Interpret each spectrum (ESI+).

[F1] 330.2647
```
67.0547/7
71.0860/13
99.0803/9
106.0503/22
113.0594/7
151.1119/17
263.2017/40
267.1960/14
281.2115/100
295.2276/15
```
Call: Level 3: related to the [M+H]+ ion of Ser-C16:0, CCCCCCCCCCCCCCCC(=O)NC(CO)C(=O)O, with -CH2 (-14.0157 Da). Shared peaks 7, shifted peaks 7. That gives C18H35NO4 ([M+H]+). The formula is firmer than the structure. Retention time: 330 s.
Annotated peaks: 67.0547: C5H7+; 71.0860: C5H11+; 99.0803: C6H11O+; 106.0503: C3H8NO3+; 113.0594: C6H9O2+; 151.1119: C10H15O+; 263.2017: C17H27O2+ (loss of CH9NO2); 267.1960: C16H27O3+ (loss of C2H9NO); 281.2115: C17H29O3+ (loss of CH7NO); 295.2276: C18H31O3+ (loss of H2O + NH3)

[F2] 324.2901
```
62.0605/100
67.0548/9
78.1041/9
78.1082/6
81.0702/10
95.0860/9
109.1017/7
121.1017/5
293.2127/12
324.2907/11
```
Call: Level 3: NAE 18:2 | C20H37NO2 | [M+H]+. Retention time: 349 s.
Annotated peaks: 62.0605: C2H8NO+; 67.0548: C5H7+; 81.0702: C6H9+; 95.0860: C7H11+; 109.1017: C8H13+; 121.1017: C9H13+; 324.2907: C20H38NO2+ (precursor)

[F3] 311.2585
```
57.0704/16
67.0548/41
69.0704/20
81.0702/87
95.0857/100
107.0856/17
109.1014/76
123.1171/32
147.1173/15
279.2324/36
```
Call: The ion is C19H35O3+. Likely class: Fatty Acyls. Retention time: 386 s.
Annotated peaks: 57.0704: C4H9+; 67.0548: C5H7+; 69.0704: C5H9+; 81.0702: C6H9+; 95.0857: C7H11+; 107.0856: C8H11+; 109.1014: C8H13+; 123.1171: C9H15+; 147.1173: C11H15+; 279.2324: C18H31O2+ (loss of CH4O)

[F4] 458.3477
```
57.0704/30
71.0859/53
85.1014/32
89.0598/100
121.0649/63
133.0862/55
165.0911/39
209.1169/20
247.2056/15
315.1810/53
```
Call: The ion is C25H48NO6+. Likely class: Benzene and substituted derivatives. Retention time: 342 s.
Annotated peaks: 57.0704: C4H9+; 71.0859: C5H11+; 85.1014: C6H13+; 121.0649: C8H9O+; 165.0911: C10H13O2+; 209.1169: C12H17O3+; 247.2056: C17H27O+; 315.1810: C16H27O6+

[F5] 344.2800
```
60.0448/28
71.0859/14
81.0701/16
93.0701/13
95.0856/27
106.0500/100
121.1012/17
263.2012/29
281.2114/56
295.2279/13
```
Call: Tentative: Ser-C16:0 (C19H37NO4, [M+H]+), CCCCCCCCCCCCCCCC(=O)NC(CO)C(=O)O, or a close isomer. Branching and double-bond position are not determined by this spectrum. Retention time: 346 s.
Annotated peaks: 81.0701: C6H9+; 93.0701: C7H9+; 95.0856: C7H11+; 106.0500: C3H8NO3+; 121.1012: C9H13+; 263.2012: C17H27O2+ (loss of C2H11NO2); 281.2114: C17H29O3+ (loss of C2H9NO)

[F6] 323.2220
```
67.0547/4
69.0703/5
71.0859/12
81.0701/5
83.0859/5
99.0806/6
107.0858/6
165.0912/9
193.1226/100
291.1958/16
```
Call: The ion is C19H31O4+. Retention time: 358 s.
Annotated peaks: 67.0547: C5H7+; 69.0703: C5H9+; 71.0859: C5H11+; 81.0701: C6H9+; 83.0859: C6H11+; 99.0806: C6H11O+; 107.0858: C8H11+; 165.0912: C10H13O2+; 193.1226: C12H17O2+; 291.1958: C18H27O3+ (loss of CH4O)

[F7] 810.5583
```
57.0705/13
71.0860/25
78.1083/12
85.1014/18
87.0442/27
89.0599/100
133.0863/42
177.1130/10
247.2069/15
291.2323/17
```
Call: Likely formula C41H76O14 ([M+NH4]+, ion C41H80NO14+). Likely class: Phenol ethers. Retention time: 335 s.
Annotated peaks: 57.0705: C4H9+; 71.0860: C5H11+; 85.1014: C6H13+; 87.0442: C4H7O2+; 89.0599: C4H9O2+; 133.0863: C6H13O3+; 177.1130: C8H17O4+; 247.2069: C17H27O+; 291.2323: C19H31O2+
Candidates for C41H76O14 [M+NH4]+, with the chance of each: CCCCCCCCCc1ccc(OCCOCCOCCOCCOCCOCCOCCOCCOCCOCCOCCOCCOCCO)cc1: 0.44; CCCCCC(C)(CC)c1ccc(OCCOCCOCCOCCOCCOCCOCCOCCOCCOCCOCCOCCOCCO)cc1: 0.04; CCCCCCC(C)(C)c1ccc(OCCOCCOCCOCCOCCOCCOCCOCCOCCOCCOCCOCCOCCO)cc1: 0.04; CCC(C)CCC(CC)c1ccc(OCCOCCOCCOCCOCCOCCOCCOCCOCCOCCOCCOCCOCCO)cc1: 0.03; other: 0.45

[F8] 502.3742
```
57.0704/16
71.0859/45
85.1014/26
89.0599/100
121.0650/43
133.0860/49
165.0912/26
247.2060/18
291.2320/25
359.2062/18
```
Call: The ion is C27H52NO7+. Likely class: Benzene and substituted derivatives. Retention time: 341 s.
Annotated peaks: 57.0704: C4H9+; 71.0859: C5H11+; 85.1014: C6H13+; 121.0650: C8H9O+; 165.0912: C10H13O2+; 247.2060: C17H27O+; 359.2062: C18H31O7+

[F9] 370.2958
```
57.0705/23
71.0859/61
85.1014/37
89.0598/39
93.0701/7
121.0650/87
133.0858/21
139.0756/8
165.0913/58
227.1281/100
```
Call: Likely formula C21H36O4 ([M+NH4]+, ion C21H40NO4+). Likely class: Phenol ethers. Retention time: 346 s.
Annotated peaks: 57.0705: C4H9+; 71.0859: C5H11+; 85.1014: C6H13+; 93.0701: C7H9+; 121.0650: C8H9O+; 139.0756: C8H11O2+; 165.0913: C10H13O2+; 227.1281: C12H19O4+
Candidates for C21H36O4 [M+NH4]+, with the chance of each: CCCCCCC(C)(C)c1ccc(OCCOCCOCCO)cc1: 0.29; other: 0.71

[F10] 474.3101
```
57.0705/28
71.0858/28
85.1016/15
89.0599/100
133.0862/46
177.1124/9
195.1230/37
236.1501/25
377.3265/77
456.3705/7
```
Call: The ion is C21H48NO8S+. Likely class: Organic sulfuric acids and derivatives. Retention time: 335 s.
Annotated peaks: 57.0705: C4H9+; 71.0858: C5H11+; 85.1016: C6H13+; 89.0599: C4H9O2+; 133.0862: C6H13O3+; 177.1124: C8H17O4+; 195.1230: C8H19O5+; 236.1501: C10H22NO5+; 377.3265: C21H45O5+ (loss of H3NO3S)

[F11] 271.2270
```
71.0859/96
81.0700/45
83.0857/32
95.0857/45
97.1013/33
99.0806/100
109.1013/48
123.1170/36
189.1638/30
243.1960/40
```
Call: Likely formula C16H30O3 ([M+H]+, ion C16H31O3+). Likely class: Fatty Acyls. Retention time: 354 s.
Annotated peaks: 71.0859: C5H11+; 81.0700: C6H9+; 83.0857: C6H11+; 95.0857: C7H11+; 97.1013: C7H13+; 99.0806: C6H11O+; 109.1013: C8H13+; 123.1170: C9H15+; 189.1638: C14H21+ (loss of C2H10O3); 243.1960: C14H27O3+ (loss of C2H4)
Candidates for C16H30O3 [M+H]+, with the chance of each: ethyl 9-oxotetradecanoate, CCCCCC(=O)CCCCCCCC(=O)OCC: 0.49; other: 0.51

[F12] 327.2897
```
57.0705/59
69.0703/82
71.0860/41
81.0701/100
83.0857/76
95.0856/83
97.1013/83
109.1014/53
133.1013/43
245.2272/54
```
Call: The ion is C20H39O3+. Retention time: 352 s.
Annotated peaks: 57.0705: C4H9+; 69.0703: C5H9+; 71.0860: C5H11+; 81.0701: C6H9+; 83.0857: C6H11+; 95.0856: C7H11+; 97.1013: C7H13+; 109.1014: C8H13+; 133.1013: C10H13+; 245.2272: C18H29+ (loss of C2H10O3)

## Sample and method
Species: Homo sapiens
MS platform: Q Exactive
Material: skin swab
Dataset: Pharm vs Control Skin study
Repository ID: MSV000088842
